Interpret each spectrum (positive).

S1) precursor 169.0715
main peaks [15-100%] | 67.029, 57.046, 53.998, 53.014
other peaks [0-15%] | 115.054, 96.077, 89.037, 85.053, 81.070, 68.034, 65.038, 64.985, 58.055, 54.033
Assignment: Main product ions: 67.029 C3H3N2+, 57.046 C2H5N2+, 53.998 C2NO+, 53.014 C2HN2+. Ion formula C6H9N4O2+; adduct and structure open. RT = 69 s

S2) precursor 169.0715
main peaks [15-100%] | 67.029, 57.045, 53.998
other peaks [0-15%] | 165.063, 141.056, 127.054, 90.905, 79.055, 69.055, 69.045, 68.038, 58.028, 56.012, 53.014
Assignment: Main product ions: 67.029 C3H3N2+, 57.045 C2H5N2+, 56.012 C2H2NO+, 53.998 C2NO+. Ion formula C6H9N4O2+; adduct and structure open. RT = 70 s

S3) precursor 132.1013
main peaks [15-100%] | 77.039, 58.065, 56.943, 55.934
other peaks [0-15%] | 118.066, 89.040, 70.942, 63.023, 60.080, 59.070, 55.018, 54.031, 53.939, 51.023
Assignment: Fragment formulas: 63.023 C5H3+, 60.080 C3H10N+, 58.065 C3H8N+. Ion formula C6H14NO2+; adduct and structure open. Class: Carboxylic acids and derivatives. RT = 72 s

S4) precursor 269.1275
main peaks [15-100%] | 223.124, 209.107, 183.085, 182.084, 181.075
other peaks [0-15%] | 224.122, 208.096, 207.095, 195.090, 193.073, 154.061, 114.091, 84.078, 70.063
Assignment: Ion C16H17N2O2+, likely [M+H]+ of C16H16N2O2; structure open. RT = 81 s

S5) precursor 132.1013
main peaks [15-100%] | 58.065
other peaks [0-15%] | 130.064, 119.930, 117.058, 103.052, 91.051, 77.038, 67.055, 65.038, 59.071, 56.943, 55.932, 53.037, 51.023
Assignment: Fragments: 67.055 C5H7+, 58.065 C3H8N+, 53.037 C4H5+, 51.023 C4H3+. Ion formula C6H14NO2+; adduct and structure open. RT = 82 s

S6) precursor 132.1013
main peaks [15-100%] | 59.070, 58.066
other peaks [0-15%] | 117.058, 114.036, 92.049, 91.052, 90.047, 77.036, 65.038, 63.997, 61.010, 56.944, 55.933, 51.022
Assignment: Fragment formulas: 65.038 C5H5+, 58.066 C3H8N+, 51.022 C4H3+. Ion formula C6H14NO2+; adduct and structure open. Class: Carboxylic acids and derivatives. RT = 83 s

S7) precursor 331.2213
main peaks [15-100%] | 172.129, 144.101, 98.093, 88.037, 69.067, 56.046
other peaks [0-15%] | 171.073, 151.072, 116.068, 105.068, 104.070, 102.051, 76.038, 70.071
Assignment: Unassigned. RT = 91 s

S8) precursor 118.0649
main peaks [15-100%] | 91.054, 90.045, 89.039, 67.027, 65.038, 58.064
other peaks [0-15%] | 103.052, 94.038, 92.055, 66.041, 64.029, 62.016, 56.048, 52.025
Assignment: Main product ions: 91.054 C7H7+, 89.039 C7H5+, 65.038 C5H5+. Ion formula C8H8N+; adduct and structure open. Class: Indoles and derivatives. RT = 94 s

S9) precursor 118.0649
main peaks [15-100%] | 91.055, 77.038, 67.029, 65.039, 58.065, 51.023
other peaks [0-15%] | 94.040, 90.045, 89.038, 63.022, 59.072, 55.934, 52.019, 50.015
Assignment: Main product ions: 91.055 C7H7+, 65.039 C5H5+. Ion formula C8H8N+; adduct and structure open. Class: Indoles and derivatives. RT = 95 s

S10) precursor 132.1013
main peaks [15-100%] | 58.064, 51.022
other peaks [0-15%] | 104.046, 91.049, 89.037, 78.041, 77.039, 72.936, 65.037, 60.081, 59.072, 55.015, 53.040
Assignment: Peaks explained: 60.081 C3H10N+, 58.064 C3H8N+, 51.022 C4H3+. Ion formula C6H14NO2+; adduct and structure open. RT = 132 s.
Chance of each structure: 0.14 Alanine betaine, CC(C(=O)[O-])[N+](C)(C)C as [M+H]+; 0.06 (2-methoxy-2-oxoethyl)-trimethylazanium, COC(=O)C[N+](C)(C)C as [M]+; 0.05 Beta-alanine betaine, C[N+](C)(C)CCC(=O)[O-] as [M+H]+; 0.03 (3-hydroxy-2-oxopropyl)-trimethylazanium, C[N+](C)(C)CC(=O)CO as [M]+; 0.72 not listed

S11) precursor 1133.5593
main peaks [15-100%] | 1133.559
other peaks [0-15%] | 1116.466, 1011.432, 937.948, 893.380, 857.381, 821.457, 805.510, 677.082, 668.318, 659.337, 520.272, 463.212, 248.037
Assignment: Unassigned. RT = 162 s

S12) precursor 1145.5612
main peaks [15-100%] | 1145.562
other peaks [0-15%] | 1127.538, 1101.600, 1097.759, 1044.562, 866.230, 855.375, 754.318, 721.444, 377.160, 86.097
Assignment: Unknown. RT = 166 s

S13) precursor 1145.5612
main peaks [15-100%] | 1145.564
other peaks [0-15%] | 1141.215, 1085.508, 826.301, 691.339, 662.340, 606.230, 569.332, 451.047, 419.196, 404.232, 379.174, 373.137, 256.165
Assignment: Unassigned. RT = 167 s

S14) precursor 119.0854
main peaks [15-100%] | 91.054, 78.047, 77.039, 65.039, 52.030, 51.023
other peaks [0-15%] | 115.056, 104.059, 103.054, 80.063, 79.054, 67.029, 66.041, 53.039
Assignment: Assigned ions: 77.039 C6H5+, 51.023 C4H3+. Ion formula C9H11+; adduct and structure open. RT = 169 s

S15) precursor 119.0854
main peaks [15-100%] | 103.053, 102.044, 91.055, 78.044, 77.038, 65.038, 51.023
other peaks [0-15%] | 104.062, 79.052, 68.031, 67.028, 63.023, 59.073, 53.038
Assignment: Fragments: 77.038 C6H5+, 65.038 C5H5+. Ion formula C9H11+; adduct and structure open. RT = 170 s

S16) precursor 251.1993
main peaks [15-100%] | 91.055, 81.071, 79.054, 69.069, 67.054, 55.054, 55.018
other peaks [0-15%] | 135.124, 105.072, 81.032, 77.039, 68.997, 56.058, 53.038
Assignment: Assigned ions: 81.071 C6H9+, 67.054 C5H7+, 55.054 C4H7+, 55.018 C3H3O+. Ion formula C16H27O2+; adduct and structure open. RT = 176 s

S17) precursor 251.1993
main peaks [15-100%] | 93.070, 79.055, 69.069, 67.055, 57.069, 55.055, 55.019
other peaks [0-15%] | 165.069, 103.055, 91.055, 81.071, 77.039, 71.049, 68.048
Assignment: Assigned ions: 79.055 C6H7+, 69.069 C5H9+, 67.055 C5H7+, 57.069 C4H9+, 55.055 C4H7+, 55.019 C3H3O+. Ion formula C16H27O2+; adduct and structure open. RT = 177 s

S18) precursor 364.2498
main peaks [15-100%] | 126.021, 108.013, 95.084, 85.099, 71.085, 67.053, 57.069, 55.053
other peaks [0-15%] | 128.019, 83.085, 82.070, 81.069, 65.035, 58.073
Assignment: Main product ions: 126.021 C2H8NO3S+, 81.069 C6H9+, 71.085 C5H11+, 67.053 C5H7+, 57.069 C4H9+, 55.053 C4H7+. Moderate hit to Tau-C16:0, CCCCCCCCCCCCCCCC(=O)NCCS(=O)(=O)O; C18H37NO4S as [M+H]+. The formula is firmer than the structure. Chain isomers are possible. RT = 184 s

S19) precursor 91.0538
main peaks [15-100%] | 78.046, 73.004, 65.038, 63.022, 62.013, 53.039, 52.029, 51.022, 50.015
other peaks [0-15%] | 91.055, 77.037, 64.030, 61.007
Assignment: Peaks explained: 65.038 C5H5+, 63.022 C5H3+, 51.022 C4H3+. Ion formula C7H7+; adduct and structure open. RT = 186 s

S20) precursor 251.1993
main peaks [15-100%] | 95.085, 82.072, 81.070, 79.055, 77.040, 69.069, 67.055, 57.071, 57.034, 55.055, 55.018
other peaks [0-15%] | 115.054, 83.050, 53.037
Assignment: Fragment formulas: 69.069 C5H9+, 67.055 C5H7+, 55.055 C4H7+, 55.018 C3H3O+. Ion formula C16H27O2+; adduct and structure open. RT = 190 s

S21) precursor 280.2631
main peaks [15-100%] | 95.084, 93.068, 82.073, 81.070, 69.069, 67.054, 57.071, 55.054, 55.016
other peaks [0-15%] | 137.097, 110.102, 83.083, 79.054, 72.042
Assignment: Peaks explained: 67.054 C5H7+, 55.054 C4H7+. Ion formula C18H34NO+; adduct and structure open. RT = 194 s

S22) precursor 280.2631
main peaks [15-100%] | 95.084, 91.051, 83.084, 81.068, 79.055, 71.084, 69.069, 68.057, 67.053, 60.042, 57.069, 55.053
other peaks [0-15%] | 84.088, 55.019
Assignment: Assigned ions: 81.068 C6H9+, 79.055 C6H7+, 69.069 C5H9+, 67.053 C5H7+, 57.069 C4H9+, 55.053 C4H7+. Ion formula C18H34NO+; adduct and structure open. RT = 194 s

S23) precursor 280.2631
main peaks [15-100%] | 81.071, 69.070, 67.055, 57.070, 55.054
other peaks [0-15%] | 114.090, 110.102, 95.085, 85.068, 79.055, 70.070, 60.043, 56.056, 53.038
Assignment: Fragment formulas: 95.085 C7H11+, 81.071 C6H9+, 69.070 C5H9+, 67.055 C5H7+, 57.070 C4H9+, 55.054 C4H7+. Ion formula C18H34NO+; adduct and structure open. RT = 195 s

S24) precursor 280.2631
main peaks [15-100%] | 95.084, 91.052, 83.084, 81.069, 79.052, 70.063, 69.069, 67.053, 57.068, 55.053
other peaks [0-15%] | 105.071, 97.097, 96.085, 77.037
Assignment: Assigned ions: 69.069 C5H9+, 67.053 C5H7+, 55.053 C4H7+. Ion formula C18H34NO+; adduct and structure open. RT = 199 s

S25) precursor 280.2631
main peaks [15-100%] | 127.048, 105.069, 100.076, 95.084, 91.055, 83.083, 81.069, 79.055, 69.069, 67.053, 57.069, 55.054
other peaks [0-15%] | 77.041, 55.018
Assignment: Fragments: 81.069 C6H9+, 69.069 C5H9+, 67.053 C5H7+, 55.054 C4H7+. Ion formula C18H34NO+; adduct and structure open. RT = 200 s

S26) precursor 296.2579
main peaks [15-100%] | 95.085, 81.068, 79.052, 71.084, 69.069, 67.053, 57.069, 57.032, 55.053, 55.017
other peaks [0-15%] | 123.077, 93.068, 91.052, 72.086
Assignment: Ion formula C18H34NO2+; adduct and structure open. This ion alone may not settle the call. RT = 201 s

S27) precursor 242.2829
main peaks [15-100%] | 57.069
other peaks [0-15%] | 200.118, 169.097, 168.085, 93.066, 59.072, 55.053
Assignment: Fragment formulas: 57.069 C4H9+, 55.053 C4H7+. Ion formula C16H36N+; adduct and structure open. Class: Organonitrogen compounds. RT = 201 s

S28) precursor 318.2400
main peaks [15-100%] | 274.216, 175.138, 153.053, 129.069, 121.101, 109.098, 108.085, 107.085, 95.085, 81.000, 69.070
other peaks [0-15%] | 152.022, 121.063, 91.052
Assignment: Ion formula C18H33NNaO2+; adduct and structure open. This ion alone may not settle the call. RT = 202 s

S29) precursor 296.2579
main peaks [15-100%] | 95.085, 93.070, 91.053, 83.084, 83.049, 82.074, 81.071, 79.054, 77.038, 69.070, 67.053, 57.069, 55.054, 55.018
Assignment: Fragments: 69.070 C5H9+, 67.053 C5H7+, 55.054 C4H7+, 55.018 C3H3O+. Ion formula C18H34NO2+; adduct and structure open. RT = 204 s

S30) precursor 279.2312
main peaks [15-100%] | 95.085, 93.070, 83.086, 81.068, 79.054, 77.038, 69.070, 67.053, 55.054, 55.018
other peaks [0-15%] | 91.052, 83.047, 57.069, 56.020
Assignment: Fragments: 79.054 C6H7+, 55.054 C4H7+, 55.018 C3H3O+. Ion formula C18H31O2+; adduct and structure open. RT = 204 s

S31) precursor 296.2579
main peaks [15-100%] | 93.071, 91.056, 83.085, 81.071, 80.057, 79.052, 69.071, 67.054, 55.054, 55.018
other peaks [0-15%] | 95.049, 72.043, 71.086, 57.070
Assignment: Fragment formulas: 67.054 C5H7+, 55.054 C4H7+. Ion formula C18H34NO2+; adduct and structure open. RT = 204 s

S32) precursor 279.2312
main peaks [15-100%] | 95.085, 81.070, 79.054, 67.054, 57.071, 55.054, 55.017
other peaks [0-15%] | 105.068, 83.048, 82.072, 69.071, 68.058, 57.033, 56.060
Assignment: Peaks explained: 81.070 C6H9+, 67.054 C5H7+, 55.054 C4H7+, 55.017 C3H3O+. Ion formula C18H31O2+; adduct and structure open. RT = 210 s

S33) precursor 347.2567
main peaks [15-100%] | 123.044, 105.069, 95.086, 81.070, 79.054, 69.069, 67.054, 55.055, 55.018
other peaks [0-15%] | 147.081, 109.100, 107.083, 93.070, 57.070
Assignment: Ion formula C22H35O3+; adduct and structure open. RT = 210 s

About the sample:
Source given for the study: Marine sponges, algae and tunicates
Study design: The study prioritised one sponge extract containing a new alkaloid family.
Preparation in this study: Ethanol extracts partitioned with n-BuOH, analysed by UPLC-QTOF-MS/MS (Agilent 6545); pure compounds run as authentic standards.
Method: UPLC-QTOF MS/MS, Agilent 6545
Material: marine sponge n-BuOH extract
Extract: n-BuOH partition of EtOH extract
Project: Marine Specimens Lab
MassIVE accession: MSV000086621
